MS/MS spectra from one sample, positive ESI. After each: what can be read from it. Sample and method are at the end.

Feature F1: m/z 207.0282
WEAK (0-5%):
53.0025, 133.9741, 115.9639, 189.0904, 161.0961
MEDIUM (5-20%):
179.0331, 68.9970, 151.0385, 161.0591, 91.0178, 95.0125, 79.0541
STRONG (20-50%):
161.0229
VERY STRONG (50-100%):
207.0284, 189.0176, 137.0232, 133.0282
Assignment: C10H7O5+; most likely C10H6O5 as [M+H]+. No structure assigned. (p = 0.83). Retention 823 s.
Candidates for C10H6O5 [M+H]+, with the chance of each: 6-hydroxy-4-oxochromene-3-carboxylic acid, O=C(O)c1coc2ccc(O)cc2c1=O 0.41; 7-hydroxy-1,6-benzodioxocine-2,5-dione, O=C1C=CC(=O)Oc2c(O)cccc2O1 0.06; other 0.53

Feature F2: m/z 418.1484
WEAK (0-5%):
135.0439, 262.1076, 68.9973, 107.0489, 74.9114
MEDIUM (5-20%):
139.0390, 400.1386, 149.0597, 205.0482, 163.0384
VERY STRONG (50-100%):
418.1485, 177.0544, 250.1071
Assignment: Formula C21H23NO8, ion [M+H]+. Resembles N-ethyl-2-pyrrolidinone substituted flavan-3-ols (three hydroxy groups on B-ring) (CCN1C(=O)CCC1c1c(O)cc(O)c2c1OC(c1cc(O)c(O)c(O)c1)C(O)C2) but not peak for peak; possibly an isomer. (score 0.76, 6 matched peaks). Retention 527 s.

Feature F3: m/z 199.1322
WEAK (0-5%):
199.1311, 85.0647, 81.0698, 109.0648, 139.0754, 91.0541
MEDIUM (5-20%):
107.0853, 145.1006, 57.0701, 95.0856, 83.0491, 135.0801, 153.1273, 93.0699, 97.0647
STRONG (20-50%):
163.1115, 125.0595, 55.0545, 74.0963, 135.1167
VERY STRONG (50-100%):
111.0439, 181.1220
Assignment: The ion is C11H19O3+. (p = 1.00). Retention 1041 s.

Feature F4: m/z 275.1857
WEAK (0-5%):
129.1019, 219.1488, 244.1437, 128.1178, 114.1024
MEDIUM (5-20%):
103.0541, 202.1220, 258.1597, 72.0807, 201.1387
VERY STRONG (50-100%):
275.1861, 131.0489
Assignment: C15H23N4O+; most likely C15H22N4O as [M+H]+. No structure assigned. (p = 0.99). Retention 819 s.
Candidates for C15H22N4O [M+H]+, with the chance of each: CNC(=N)NCCCCNC(=O)C=Cc1ccccc1 (in silico) 0.18; other 0.82

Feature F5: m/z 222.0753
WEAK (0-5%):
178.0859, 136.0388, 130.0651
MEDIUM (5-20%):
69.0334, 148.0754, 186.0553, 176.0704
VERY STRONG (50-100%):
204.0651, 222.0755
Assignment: C11H12NO4+; most likely C11H11NO4 as [M+H]+. No structure assigned. (p = 0.95). Retention 498 s.
Candidates for C11H11NO4 [M+H]+, with the chance of each: 2-hydroxy-5-(2-methylprop-2-enoylamino)benzoic acid, C=C(C)C(=O)Nc1ccc(O)c(C(=O)O)c1 0.16; O=C1CCCNc2cc(C(=O)O)ccc2O1 0.05; 5-[[(E)-but-2-enoyl]amino]-2-hydroxybenzoic acid, CC=CC(=O)Nc1ccc(O)c(C(=O)O)c1 0.04; other 0.75

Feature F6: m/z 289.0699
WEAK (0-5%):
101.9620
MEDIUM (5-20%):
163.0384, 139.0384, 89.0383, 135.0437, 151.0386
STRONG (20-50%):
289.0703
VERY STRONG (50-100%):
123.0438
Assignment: C15H13O6+; most likely C15H12O6 as [M+H]+. No structure assigned. (p = 0.97). Retention 470 s.
Candidates, with the chance of each: O=C1Cc2c(O)cc(O)cc2OC1c1ccc(O)c(O)c1 as [M+H]+ 0.11; Leucocyanidin, Oc1cc(O)c2c(c1)OC(c1ccc(O)c(O)c1)C(O)C2O as [M+H-H2O]+ 0.06; other 0.83

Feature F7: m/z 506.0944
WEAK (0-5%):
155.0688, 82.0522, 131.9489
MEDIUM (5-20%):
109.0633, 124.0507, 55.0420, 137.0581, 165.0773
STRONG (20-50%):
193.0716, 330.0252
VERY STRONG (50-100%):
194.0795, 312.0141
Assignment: No annotation. Retention 423 s.

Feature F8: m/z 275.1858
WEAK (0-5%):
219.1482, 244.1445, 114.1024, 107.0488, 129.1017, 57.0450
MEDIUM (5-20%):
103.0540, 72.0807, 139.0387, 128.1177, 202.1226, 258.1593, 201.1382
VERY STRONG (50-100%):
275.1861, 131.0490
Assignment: C15H23N4O+; most likely C15H22N4O as [M+H]+. No structure assigned. (p = 0.98). Retention 599 s.
Candidates for C15H22N4O [M+H]+, with the chance of each: CNC(=N)NCCCCNC(=O)C=Cc1ccccc1 (in silico) 0.18; other 0.82

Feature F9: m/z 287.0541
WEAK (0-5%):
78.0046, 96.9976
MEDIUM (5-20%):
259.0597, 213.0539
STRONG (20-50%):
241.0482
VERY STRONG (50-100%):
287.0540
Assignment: The ion is C15H11O6+. (p = 1.00). Retention 477 s.

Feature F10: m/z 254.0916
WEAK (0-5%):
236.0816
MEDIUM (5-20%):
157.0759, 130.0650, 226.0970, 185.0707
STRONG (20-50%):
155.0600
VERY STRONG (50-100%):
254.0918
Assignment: The ion is C14H12N3O2+. (p = 1.00). Retention 1018 s.

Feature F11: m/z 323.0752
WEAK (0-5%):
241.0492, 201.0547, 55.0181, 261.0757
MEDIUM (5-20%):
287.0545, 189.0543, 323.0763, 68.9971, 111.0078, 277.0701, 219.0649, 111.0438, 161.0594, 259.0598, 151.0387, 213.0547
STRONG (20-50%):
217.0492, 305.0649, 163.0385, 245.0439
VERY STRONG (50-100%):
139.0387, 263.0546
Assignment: C15H15O8+; most likely C15H14O8 as [M+H]+. No structure assigned. (p = 0.98). Retention 387 s.
Candidates for C15H14O8 [M+H]+, with the chance of each: O=C(O)CC1OC(=O)C=C1C1Oc2cc(O)cc(O)c2CC1O 0.21; O=C(O)CC12OC(=O)CC1OC1Cc3c(O)cc(O)cc3OC12 0.10; O=C1C=C(C2Oc3cc(O)cc(O)c3CC2O)CC(C(=O)O)O1 0.04; other 0.65

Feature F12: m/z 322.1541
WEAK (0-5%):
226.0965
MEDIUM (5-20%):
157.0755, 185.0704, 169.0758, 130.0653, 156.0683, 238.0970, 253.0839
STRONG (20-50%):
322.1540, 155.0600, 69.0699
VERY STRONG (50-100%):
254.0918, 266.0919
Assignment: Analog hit: neoechinulin A | C=CC(C)(C)c1[nH]c2ccccc2c1C=C1NC(=O)C(C)NC1=O | [M+H]+ | delta -2.0157 | -H2. So [M+H]+ of C19H19N3O2. Reads as two fewer hydrogens (one more ring or double bond). The scaffold is a hypothesis. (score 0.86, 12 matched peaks). Retention 1017 s.

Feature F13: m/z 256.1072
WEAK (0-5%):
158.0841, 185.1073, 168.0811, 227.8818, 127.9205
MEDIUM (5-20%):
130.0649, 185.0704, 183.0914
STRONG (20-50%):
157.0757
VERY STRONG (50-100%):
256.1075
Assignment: The ion is C14H14N3O2+. (p = 1.00). Retention 1003 s.

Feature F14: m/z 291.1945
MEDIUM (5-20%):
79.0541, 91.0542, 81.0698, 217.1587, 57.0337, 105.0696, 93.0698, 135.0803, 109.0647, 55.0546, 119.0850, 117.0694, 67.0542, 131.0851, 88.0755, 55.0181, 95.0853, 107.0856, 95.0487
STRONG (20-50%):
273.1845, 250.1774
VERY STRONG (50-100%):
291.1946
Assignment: The ion is C18H27O3+. (p = 1.00). Retention 1030 s.

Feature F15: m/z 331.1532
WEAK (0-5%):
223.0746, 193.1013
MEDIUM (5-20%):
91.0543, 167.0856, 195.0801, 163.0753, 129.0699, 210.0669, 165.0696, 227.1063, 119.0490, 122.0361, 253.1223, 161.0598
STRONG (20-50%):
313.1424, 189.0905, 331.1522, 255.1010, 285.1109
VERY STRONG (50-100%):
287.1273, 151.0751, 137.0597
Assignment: The ion is C19H23O5+. (p = 1.00). Retention 947 s.

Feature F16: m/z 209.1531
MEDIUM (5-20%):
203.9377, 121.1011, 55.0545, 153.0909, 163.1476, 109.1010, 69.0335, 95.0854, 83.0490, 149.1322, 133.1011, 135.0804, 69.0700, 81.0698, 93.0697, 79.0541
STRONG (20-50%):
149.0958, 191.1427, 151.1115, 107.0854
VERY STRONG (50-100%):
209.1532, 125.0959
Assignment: The ion is C13H21O2+. (p = 1.00). Retention 668 s.

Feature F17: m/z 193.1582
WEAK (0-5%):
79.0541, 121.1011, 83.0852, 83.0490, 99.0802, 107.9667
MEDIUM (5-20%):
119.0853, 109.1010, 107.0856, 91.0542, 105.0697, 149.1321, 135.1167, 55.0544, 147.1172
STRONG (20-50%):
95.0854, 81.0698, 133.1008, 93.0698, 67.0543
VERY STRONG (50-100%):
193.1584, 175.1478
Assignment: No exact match. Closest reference: 12-Hydroxy lauric acid, O=C(O)CCCCCCCCCCCO ([M+H-2H2O]+ 181.1587), shifted by +12.0000 (+C). Ion formula C13H21O+. Treat the relationship as a lead only. Retention 1033 s.

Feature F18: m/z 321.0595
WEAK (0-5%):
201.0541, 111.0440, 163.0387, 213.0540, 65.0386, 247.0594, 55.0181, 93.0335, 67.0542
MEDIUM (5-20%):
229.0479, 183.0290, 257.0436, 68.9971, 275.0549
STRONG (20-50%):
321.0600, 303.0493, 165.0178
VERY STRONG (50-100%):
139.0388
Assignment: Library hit: Dihydromyricetin; C15H12O8; [M+H]+; O=C1C(O)c2c(O)cc(O)cc2OC1c1cc(O)c(O)c(O)c1. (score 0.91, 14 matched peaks). Retention 384 s.

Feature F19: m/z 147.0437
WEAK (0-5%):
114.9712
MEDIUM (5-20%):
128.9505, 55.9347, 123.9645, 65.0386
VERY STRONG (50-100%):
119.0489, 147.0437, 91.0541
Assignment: The ion is C9H7O2+. (p = 1.00). Retention 492 s.

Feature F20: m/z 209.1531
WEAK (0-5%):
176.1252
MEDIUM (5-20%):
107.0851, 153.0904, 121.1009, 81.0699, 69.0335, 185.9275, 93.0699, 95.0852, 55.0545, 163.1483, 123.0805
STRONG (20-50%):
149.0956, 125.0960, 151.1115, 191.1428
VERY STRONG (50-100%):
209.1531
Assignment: The ion is C13H21O2+. (p = 1.00). Retention 516 s.
Candidates for C13H20O2 [M+H]+, with the chance of each: CC(=O)C=CC12OC1(C)CCCC2(C)C 0.19; Theaspirone, CC1=CC(=O)CC(C)(C)C12CCC(C)O2 0.03; other 0.78

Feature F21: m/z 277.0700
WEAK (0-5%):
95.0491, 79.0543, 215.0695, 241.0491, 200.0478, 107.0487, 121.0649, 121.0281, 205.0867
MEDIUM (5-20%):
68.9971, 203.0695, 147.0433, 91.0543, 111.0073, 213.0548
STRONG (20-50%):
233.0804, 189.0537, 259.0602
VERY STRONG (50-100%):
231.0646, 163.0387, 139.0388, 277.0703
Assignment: Formula C14H12O6, ion [M+H]+. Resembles teadenol A (C=C1C=C(C(=O)O)OC2Cc3c(O)cc(O)cc3OC12) but not peak for peak; possibly an isomer. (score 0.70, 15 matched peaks). Retention 521 s.

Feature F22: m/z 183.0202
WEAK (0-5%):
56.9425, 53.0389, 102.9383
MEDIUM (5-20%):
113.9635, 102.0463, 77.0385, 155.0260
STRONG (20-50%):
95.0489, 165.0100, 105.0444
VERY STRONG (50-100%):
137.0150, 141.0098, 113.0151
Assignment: Level 3: related to the [M+H-H2O]+ ion of Tropic acid, O=C(O)C(CO)c1ccccc1, with +Cl -H (+33.9610 Da). That gives C9H8ClO2+. Suggests a chlorinated form. The scaffold is a hypothesis. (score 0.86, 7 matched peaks). Retention 439 s.

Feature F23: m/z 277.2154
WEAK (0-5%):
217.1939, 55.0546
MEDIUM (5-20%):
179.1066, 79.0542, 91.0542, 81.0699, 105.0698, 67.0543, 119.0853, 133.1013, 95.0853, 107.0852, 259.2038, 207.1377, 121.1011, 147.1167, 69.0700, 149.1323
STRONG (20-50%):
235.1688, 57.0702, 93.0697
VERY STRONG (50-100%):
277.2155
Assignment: The ion is C18H29O2+. (p = 1.00). Retention 1056 s.

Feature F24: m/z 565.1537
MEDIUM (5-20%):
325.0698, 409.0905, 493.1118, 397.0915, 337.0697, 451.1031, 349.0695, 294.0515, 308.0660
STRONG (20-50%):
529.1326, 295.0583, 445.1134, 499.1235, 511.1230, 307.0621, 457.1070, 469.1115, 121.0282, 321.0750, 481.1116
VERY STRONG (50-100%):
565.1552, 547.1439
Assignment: Schaftoside, C26H28O14, [M+H]+, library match (level 2). SMILES OC1C(O)COC(c2c(O)c(C3OC(CO)C(O)C(O)C3O)c(O)c3c(=O)cc(-c4ccc(O)cc4)oc23)C1O. Retention 531 s.

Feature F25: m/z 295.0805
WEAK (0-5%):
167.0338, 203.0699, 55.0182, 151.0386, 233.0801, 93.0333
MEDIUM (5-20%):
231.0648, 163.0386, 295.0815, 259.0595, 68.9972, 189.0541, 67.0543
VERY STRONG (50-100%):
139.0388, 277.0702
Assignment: C14H15O7+; most likely C14H14O7 as [M+H]+. No structure assigned. (p = 0.88). Retention 515 s.

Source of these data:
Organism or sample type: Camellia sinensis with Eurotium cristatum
This injection: medium: 17% initial moisture; setting: 25 C fermentation temperature
Title: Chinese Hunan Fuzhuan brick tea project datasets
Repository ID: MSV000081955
